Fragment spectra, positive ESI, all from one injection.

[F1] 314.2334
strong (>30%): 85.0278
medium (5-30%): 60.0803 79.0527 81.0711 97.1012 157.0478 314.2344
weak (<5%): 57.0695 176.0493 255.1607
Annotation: Lipid: CAR 10:1 (C17H31NO4, [M+H]+). It comes off at 234 s.

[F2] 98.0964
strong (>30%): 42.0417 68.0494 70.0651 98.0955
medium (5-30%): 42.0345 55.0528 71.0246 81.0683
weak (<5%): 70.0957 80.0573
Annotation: Composition C6H12N+; not identified further. (p = 1.00). It comes off at 1071 s.

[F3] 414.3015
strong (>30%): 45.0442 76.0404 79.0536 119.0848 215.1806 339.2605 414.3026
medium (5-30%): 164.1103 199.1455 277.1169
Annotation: Composition C26H40NO3+; not identified further. (p = 0.94). It comes off at 578 s.
Ranked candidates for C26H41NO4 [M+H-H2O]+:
  0.30 CC(CCC(=O)NCC(=O)O)C1CCC2C3CC=C4CC(O)CCC4(C)C3CCC12C
  0.03 CC(CCC(=O)NCC(=O)O)C1CCC2C3CCC4CC(=O)CCC4(C)C3CCC12C (in silico)
  0.67 not listed

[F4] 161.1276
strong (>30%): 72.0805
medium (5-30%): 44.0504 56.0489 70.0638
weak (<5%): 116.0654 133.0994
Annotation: Composition C7H17N2O2+; not identified further. Likely class: Carboxylic acids and derivatives. (p = 1.00). It comes off at 914 s.

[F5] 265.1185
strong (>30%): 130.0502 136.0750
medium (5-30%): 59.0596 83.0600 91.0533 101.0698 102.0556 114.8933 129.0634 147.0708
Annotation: Neutral formula C13H16N2O4 ([M+H]+); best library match Phenylacetylglutamine, SMILES NC(=O)CCC(NC(=O)Cc1ccccc1)C(=O)O. It comes off at 736 s.

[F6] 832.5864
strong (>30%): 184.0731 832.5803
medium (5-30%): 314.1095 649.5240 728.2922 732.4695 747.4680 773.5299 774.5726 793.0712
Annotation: phosphatidylcholine; PC 40:7; C48H82NO8P; [M+H]+. It comes off at 308 s.

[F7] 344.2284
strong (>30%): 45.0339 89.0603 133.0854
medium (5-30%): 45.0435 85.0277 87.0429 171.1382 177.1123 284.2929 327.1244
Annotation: Best structure, with high confidence: heptaethylene glycol, OCCOCCOCCOCCOCCOCCOCCO (C14H30O8, [M+NH4]+). (p = 0.93). It comes off at 307 s.
Ranked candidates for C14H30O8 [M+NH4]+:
  0.93 heptaethylene glycol, OCCOCCOCCOCCOCCOCCOCCO
  0.07 not listed

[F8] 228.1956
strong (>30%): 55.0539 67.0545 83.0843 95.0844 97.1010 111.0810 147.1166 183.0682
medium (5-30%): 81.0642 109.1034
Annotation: Composition C13H26NO2+; not identified further. (p = 0.99). It comes off at 534 s.

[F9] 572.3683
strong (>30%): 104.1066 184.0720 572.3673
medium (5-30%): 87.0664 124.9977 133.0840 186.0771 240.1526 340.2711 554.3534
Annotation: lysophosphatidylcholine; LPC 22:4; C30H54NO7P; [M+H]+. The chain is known only by its carbons and double bonds. It comes off at 287 s.

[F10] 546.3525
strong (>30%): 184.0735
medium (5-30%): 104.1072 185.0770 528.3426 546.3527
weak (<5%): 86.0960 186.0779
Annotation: [M+H]+ of LPC 20:3, C28H52NO7P (rule-based lipid annotation). It comes off at 658 s.

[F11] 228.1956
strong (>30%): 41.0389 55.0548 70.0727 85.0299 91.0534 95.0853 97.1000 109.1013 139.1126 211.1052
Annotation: Composition C13H26NO2+; not identified further. (p = 0.96). It comes off at 364 s.

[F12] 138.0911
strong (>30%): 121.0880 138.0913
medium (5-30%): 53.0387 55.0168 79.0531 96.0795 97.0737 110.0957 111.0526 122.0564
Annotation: Composition C8H12NO+; not identified further. (p = 1.00). It comes off at 917 s.
Ranked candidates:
  0.11 2,4,6-Trimethylpyridine 1-oxide, Cc1cc(C)[n+]([O-])c(C)c1 as [M+H]+
  0.10 1-hydroxy-3,4,5-trimethylpyridin-1-ium, Cc1c[n+](O)cc(C)c1C as [M]+
  0.09 1-hydroxy-2,3,6-trimethylpyridin-1-ium, Cc1ccc(C)[n+](O)c1C as [M]+
  0.05 1-hydroxy-2,3,4-trimethylpyridin-1-ium, Cc1cc[n+](O)c(C)c1C as [M]+
  0.65 not listed

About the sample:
Species: Homo sapiens
MS platform: 6545 Q-TOF LC/MS
Dose: 10 uL injection
Data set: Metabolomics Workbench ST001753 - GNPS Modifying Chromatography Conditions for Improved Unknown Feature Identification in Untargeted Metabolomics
Keywords: GNPS
Accession: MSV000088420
